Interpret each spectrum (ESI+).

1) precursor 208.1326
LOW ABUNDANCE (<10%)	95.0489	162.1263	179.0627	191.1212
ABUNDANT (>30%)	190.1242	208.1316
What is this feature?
Composition C12H18NO2+; not identified further. RT = 2.3 min.
Fragment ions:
m/z 95.0489 C6H7O+
m/z 162.1263 C11H16N+ (loss of CH2O2)
m/z 190.1242 C12H16NO+ (loss of H2O)
m/z 208.1316 C12H18NO2+ (precursor)

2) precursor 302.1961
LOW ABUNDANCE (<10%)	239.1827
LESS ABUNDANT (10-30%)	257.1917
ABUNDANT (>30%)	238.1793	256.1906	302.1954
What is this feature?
Likely formula C15H27NO5 ([M+H]+, ion C15H28NO5+). RT = 2.6 min.
Fragment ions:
m/z 238.1793 C14H24NO2+ (loss of CH2O2 + H2O)
m/z 256.1906 C14H26NO3+ (loss of CH2O2)
m/z 302.1954 C15H28NO5+ (precursor)

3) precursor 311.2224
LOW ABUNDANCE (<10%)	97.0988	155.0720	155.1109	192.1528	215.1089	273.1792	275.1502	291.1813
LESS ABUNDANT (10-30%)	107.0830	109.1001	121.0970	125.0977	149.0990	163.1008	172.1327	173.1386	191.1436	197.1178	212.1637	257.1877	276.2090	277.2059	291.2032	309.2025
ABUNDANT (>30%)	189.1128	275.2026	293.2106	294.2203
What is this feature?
Composition C18H31O4+; not identified further. RT = 4.9 min.
Fragment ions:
m/z 109.1001 C8H13+
m/z 125.0977 C8H13O+
m/z 155.0720 C8H11O3+
m/z 189.1128 C9H17O4+
m/z 191.1436 C13H19O+
m/z 197.1178 C11H17O3+
m/z 257.1877 C18H25O+ (loss of 3 H2O)
m/z 275.2026 C18H27O2+ (loss of 2 H2O)
m/z 293.2106 C18H29O3+ (loss of H2O)

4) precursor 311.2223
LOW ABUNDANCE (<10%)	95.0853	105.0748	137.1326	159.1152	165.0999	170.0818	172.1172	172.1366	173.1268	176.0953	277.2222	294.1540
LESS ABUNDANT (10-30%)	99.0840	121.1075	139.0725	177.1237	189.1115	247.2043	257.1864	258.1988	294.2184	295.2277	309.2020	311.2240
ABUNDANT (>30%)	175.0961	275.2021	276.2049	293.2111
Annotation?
Composition C18H31O4+; not identified further. RT = 4.9 min.
Fragment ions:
m/z 95.0853 C7H11+
m/z 137.1326 C10H17+
m/z 159.1152 C12H15+
m/z 175.0961 C8H15O4+
m/z 189.1115 C9H17O4+
m/z 247.2043 C17H27O+ (loss of CH2O2 + H2O)
m/z 275.2021 C18H27O2+ (loss of 2 H2O)
m/z 293.2111 C18H29O3+ (loss of H2O)
m/z 311.2240 C18H31O4+ (precursor)

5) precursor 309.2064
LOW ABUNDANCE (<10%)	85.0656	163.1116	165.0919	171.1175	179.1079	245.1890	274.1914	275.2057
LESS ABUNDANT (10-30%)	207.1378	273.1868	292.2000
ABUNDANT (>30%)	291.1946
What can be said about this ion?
Likely formula C18H28O4 ([M+H]+, ion C18H29O4+). RT = 5.2 min.
Fragment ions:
m/z 165.0919 C10H13O2+
m/z 207.1378 C13H19O2+
m/z 245.1890 C17H25O+ (loss of CH2O2 + H2O)
m/z 273.1868 C18H25O2+ (loss of 2 H2O)
m/z 291.1946 C18H27O3+ (loss of H2O)

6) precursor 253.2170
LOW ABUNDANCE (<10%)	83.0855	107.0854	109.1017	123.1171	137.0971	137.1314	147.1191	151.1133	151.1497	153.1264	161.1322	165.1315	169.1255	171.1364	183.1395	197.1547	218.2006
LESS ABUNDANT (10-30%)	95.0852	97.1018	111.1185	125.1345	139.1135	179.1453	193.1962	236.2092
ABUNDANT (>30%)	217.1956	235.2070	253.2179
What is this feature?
Composition C16H29O2+; not identified further. RT = 5.5 min.
Fragment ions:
m/z 83.0855 C6H11+
m/z 95.0852 C7H11+
m/z 97.1018 C7H13+
m/z 107.0854 C8H11+
m/z 109.1017 C8H13+
m/z 111.1185 C8H15+
m/z 123.1171 C9H15+
m/z 137.0971 C9H13O+
m/z 137.1314 C10H17+
m/z 139.1135 C9H15O+
m/z 151.1133 C10H15O+
m/z 151.1497 C11H19+
m/z 153.1264 C10H17O+
m/z 171.1364 C10H19O2+ (loss of C6H10)
m/z 183.1395 C11H19O2+ (loss of C5H10)
m/z 193.1962 C14H25+ (loss of C2H4O2)
m/z 197.1547 C12H21O2+ (loss of C4H8)
m/z 217.1956 C16H25+ (loss of 2 H2O)
m/z 235.2070 C16H27O+ (loss of H2O)
m/z 253.2179 C16H29O2+ (precursor)

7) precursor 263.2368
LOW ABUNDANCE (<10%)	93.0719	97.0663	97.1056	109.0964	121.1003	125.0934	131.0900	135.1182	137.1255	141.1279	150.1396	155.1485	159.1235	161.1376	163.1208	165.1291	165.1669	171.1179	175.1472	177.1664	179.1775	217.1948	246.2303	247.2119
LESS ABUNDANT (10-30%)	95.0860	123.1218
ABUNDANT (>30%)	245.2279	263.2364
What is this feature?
Composition C18H31O+; not identified further. RT = 5.7 min.
Fragment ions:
m/z 95.0860 C7H11+
m/z 97.0663 C6H9O+
m/z 121.1003 C9H13+
m/z 135.1182 C10H15+
m/z 141.1279 C9H17O+
m/z 165.1291 C11H17O+ (loss of C7H14)
m/z 175.1472 C13H19+ (loss of C5H12O)
m/z 217.1948 C16H25+ (loss of C2H6O)
m/z 245.2279 C18H29+ (loss of H2O)
m/z 263.2364 C18H31O+ (precursor)

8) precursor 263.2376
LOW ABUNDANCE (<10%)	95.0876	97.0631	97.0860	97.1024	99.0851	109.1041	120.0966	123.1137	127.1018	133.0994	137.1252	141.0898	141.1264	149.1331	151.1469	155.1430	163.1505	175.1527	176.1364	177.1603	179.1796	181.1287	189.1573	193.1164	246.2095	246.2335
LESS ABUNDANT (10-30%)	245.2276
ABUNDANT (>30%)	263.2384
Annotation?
Composition C18H31O+; not identified further. RT = 5.8 min.
Fragment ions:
m/z 97.0631 C6H9O+
m/z 97.1024 C7H13+
m/z 141.1264 C9H17O+
m/z 149.1331 C11H17+
m/z 151.1469 C11H19+
m/z 155.1430 C10H19O+
m/z 179.1796 C13H23+ (loss of C5H8O)
m/z 245.2276 C18H29+ (loss of H2O)
m/z 263.2384 C18H31O+ (precursor)

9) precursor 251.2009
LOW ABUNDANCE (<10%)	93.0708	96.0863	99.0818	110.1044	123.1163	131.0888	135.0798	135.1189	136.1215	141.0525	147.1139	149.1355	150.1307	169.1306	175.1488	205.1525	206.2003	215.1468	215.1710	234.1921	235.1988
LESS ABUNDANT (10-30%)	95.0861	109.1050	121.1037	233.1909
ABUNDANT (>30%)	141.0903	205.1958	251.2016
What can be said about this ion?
Composition C16H27O2+; not identified further. RT = 5.9 min.
Fragment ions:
m/z 93.0708 C7H9+
m/z 95.0861 C7H11+
m/z 99.0818 C6H11O+
m/z 123.1163 C9H15+
m/z 135.0798 C9H11O+
m/z 141.0903 C8H13O2+
m/z 175.1488 C13H19+ (loss of C3H8O2)
m/z 205.1958 C15H25+ (loss of CH2O2)
m/z 233.1909 C16H25O+ (loss of H2O)
m/z 251.2016 C16H27O2+ (precursor)

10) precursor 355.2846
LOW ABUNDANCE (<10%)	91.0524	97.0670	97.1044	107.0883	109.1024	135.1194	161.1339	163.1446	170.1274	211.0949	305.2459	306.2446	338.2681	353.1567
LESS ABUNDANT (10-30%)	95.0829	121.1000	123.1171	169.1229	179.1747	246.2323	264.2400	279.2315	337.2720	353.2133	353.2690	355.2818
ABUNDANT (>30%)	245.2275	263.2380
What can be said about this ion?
Composition C21H39O4+; not identified further. RT = 5.9 min.
Fragment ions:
m/z 109.1024 C8H13+
m/z 121.1000 C9H13+
m/z 123.1171 C9H15+
m/z 161.1339 C12H17+
m/z 169.1229 C10H17O2+
m/z 245.2275 C18H29+
m/z 263.2380 C18H31O+ (loss of C3H8O3)
m/z 279.2315 C18H31O2+ (loss of C3H8O2)
m/z 305.2459 C20H33O2+ (loss of CH6O2)
m/z 337.2720 C21H37O3+ (loss of H2O)
m/z 355.2818 C21H39O4+ (precursor)

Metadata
Organism or sample type: Homo sapiens
Acquired on: maXis
Clinical group: deceased
Treatment: decomposition of donor body outdoors
Method: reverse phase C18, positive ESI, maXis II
Extract: 80% methanol
Material: skin swab
Project: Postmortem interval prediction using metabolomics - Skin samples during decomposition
